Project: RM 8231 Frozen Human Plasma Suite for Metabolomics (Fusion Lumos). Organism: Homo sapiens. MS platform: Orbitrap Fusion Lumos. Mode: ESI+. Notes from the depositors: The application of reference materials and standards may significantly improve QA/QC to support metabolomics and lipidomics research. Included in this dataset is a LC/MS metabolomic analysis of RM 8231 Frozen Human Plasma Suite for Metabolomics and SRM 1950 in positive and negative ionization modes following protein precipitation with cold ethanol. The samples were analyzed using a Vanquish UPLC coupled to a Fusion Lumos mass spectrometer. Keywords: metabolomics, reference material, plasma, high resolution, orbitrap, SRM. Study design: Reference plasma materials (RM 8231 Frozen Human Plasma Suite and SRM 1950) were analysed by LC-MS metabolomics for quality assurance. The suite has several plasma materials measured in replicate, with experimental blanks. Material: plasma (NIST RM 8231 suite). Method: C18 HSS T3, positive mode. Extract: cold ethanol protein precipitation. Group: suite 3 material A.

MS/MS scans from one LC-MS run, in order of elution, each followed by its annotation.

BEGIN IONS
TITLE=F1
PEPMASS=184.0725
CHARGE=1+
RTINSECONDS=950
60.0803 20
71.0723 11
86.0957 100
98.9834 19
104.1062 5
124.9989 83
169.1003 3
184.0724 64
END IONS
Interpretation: Assigned ions: 124.9989 C2H6O4P+, 86.0957 C5H12N+, 60.0803 C3H10N+. The ion is C5H15NO4P+. May be an in-source fragment. Confidence 1.00.

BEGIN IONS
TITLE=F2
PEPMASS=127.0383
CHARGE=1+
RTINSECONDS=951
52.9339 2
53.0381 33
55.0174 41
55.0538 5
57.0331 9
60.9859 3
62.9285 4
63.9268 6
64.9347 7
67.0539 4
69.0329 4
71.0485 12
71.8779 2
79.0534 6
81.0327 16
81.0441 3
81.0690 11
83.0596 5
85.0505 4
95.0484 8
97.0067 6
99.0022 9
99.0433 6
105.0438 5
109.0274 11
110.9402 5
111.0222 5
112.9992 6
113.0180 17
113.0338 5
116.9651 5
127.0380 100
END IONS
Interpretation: Fragment formulas: 55.0174 C3H3O+, 53.0381 C4H5+. The ion is C6H7O3+. Confidence 0.99.

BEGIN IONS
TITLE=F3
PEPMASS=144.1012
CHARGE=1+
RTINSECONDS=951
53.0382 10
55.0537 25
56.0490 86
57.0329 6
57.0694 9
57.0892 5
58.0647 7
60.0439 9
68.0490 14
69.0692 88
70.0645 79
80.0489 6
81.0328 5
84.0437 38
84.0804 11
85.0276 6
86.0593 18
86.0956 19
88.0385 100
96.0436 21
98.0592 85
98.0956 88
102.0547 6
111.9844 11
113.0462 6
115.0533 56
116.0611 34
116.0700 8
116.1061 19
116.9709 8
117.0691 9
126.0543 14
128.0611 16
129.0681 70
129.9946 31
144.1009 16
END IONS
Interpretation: Fragment formulas: 98.0956 C6H12N+, 88.0385 C3H6NO2+, 69.0692 C5H9+. The ion is C7H14NO2+. Confidence 0.99.

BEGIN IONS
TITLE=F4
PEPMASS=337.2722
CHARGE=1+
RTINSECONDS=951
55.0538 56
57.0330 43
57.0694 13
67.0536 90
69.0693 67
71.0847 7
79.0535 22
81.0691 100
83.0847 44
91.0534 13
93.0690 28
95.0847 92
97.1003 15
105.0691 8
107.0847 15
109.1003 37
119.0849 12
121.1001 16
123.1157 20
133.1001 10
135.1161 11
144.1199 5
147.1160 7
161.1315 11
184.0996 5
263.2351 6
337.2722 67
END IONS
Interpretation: Peaks explained: 95.0847 C7H11+, 83.0847 C6H11+, 81.0691 C6H9+, 69.0693 C5H9+, 67.0536 C5H7+, 55.0538 C4H7+. The ion is C21H37O3+. Confidence 1.00.

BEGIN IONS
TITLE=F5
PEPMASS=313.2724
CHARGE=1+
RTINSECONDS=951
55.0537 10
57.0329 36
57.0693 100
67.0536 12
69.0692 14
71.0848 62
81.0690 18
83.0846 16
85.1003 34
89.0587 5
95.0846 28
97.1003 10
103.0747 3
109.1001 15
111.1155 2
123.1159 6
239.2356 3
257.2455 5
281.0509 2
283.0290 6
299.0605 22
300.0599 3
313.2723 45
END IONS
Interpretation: Peaks explained: 71.0848 C5H11+, 57.0693 C4H9+, 57.0329 C3H5O+. Lipid MG 16:0 (C19H38O4, [M+H-H2O]+); chains and positions are not fixed. Confidence 0.91.

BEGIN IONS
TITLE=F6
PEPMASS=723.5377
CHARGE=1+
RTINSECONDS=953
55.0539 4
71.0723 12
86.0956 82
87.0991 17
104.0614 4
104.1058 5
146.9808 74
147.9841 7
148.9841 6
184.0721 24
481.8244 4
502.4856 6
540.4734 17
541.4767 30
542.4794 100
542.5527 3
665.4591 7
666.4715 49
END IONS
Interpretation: Peaks explained: 540.4734 C36H62NO2+, 146.9808 C2H5NaO4P+, 86.0956 C5H12N+. Ion C39H77N2NaO6P+, likely [M+Na]+ of C39H77N2O6P; structure open. Class: Sphingolipids. Confidence 0.95.

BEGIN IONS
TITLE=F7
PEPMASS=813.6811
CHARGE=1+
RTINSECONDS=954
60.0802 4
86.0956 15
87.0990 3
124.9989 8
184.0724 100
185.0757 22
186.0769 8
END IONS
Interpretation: Main product ions: 184.0724 C5H15NO4P+, 124.9989 C2H6O4P+, 86.0956 C5H12N+. sphingomyelin; SM 42:2;O2; C47H93N2O6P; [M+H]+. Only the total of carbons and double bonds is known.

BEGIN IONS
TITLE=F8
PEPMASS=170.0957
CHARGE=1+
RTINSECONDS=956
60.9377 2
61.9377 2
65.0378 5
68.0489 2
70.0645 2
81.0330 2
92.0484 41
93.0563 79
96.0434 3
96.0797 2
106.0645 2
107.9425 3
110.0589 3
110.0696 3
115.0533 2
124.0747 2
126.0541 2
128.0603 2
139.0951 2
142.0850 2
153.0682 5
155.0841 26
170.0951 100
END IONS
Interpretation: Main product ions: 153.0682 C12H9+, 92.0484 C6H6N+, 65.0378 C5H5+. The ion is C12H12N+. Class: Benzene and substituted derivatives. Confidence 1.00.

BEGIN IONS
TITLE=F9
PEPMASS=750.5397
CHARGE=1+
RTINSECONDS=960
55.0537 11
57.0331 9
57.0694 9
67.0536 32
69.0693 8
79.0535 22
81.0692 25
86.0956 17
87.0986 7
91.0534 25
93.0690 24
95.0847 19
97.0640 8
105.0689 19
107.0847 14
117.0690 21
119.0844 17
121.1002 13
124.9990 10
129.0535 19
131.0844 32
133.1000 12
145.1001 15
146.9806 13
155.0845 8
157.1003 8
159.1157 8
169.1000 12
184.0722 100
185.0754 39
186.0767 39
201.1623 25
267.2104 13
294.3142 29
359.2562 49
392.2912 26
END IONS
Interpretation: Main product ions: 392.2912 C27H38NO+, 359.2562 C23H35O3+, 294.3142 C20H40N+, 184.0722 C5H15NO4P+, 131.0844 C10H11+, 67.0536 C5H7+. The ion is C43H77NO7P+. Class: Glycerophospholipids. Confidence 1.00.

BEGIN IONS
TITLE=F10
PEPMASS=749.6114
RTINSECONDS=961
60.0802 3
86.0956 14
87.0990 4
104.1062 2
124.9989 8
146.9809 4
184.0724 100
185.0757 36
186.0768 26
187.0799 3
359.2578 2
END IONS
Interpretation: Not annotated.

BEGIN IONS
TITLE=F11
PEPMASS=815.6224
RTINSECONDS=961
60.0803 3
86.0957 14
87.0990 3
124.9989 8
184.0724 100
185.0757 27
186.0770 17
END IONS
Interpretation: Not annotated.

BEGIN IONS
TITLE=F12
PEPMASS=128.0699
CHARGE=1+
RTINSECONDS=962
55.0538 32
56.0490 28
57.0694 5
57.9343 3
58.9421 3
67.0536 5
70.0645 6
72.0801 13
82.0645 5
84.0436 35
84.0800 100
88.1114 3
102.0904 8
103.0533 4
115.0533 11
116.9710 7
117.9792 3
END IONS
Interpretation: Fragments: 84.0800 C5H10N+, 84.0436 C4H6NO+, 55.0538 C4H7+. The ion is C6H10NO2+. Confidence 0.99.

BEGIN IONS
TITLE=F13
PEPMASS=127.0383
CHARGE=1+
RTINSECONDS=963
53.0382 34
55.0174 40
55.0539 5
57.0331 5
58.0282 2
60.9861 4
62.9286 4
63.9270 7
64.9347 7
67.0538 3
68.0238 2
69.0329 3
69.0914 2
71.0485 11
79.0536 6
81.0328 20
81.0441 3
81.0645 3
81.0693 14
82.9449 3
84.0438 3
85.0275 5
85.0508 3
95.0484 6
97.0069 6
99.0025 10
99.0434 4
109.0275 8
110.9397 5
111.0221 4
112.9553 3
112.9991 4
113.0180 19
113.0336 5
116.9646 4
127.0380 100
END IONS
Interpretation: Main product ions: 81.0328 C5H5O+, 55.0174 C3H3O+, 53.0382 C4H5+. The ion is C6H7O3+. Confidence 0.99.

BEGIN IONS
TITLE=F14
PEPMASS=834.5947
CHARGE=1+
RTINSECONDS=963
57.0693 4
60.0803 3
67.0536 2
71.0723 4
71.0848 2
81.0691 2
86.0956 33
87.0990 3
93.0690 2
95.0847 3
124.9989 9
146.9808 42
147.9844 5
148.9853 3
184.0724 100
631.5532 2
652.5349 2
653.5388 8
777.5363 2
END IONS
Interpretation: Fragment formulas: 184.0724 C5H15NO4P+, 124.9989 C2H6O4P+, 86.0956 C5H12N+. Lipid PC 40:6 (C48H84NO8P, [M+H]+); chains and positions are not fixed. Confidence 0.95.

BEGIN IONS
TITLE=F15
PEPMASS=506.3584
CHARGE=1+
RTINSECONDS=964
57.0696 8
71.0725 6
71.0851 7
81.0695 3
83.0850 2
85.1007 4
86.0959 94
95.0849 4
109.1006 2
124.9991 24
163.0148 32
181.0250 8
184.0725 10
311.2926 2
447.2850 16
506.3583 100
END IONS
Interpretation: Fragments: 163.0148 C5H8O4P+, 86.0959 C5H12N+. The ion is C26H53NO6P+. Class: Glycerophospholipids. Confidence 1.00.

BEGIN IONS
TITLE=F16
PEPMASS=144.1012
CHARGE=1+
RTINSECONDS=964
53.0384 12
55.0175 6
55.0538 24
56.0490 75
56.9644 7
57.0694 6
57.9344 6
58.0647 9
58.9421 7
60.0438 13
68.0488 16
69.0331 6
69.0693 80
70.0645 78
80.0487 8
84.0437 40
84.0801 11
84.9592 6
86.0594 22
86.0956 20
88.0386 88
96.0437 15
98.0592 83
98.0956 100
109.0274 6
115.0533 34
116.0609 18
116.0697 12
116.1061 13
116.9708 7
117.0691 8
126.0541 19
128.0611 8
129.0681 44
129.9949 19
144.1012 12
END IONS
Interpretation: Main product ions: 98.0956 C6H12N+, 98.0592 C5H8NO+, 88.0386 C3H6NO2+, 69.0693 C5H9+. The ion is C7H14NO2+. Confidence 0.99.

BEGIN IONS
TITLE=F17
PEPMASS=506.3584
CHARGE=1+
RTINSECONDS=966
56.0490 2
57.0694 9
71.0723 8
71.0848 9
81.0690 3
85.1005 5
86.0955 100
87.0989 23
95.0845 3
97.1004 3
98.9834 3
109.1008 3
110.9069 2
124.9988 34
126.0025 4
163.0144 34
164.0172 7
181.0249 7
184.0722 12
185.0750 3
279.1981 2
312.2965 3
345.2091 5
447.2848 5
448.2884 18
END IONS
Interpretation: Main product ions: 184.0722 C5H15NO4P+, 163.0144 C5H8O4P+, 124.9988 C2H6O4P+, 86.0955 C5H12N+. The ion is C26H53NO6P+. Class: Glycerophospholipids. Confidence 1.00.

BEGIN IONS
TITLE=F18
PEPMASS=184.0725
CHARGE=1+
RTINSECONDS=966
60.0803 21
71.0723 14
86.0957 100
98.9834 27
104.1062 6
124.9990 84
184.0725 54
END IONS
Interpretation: Main product ions: 124.9990 C2H6O4P+, 104.1062 C5H14NO+, 98.9834 H4O4P+, 86.0957 C5H12N+, 60.0803 C3H10N+. The ion is C5H15NO4P+. May be an in-source fragment. Confidence 1.00.
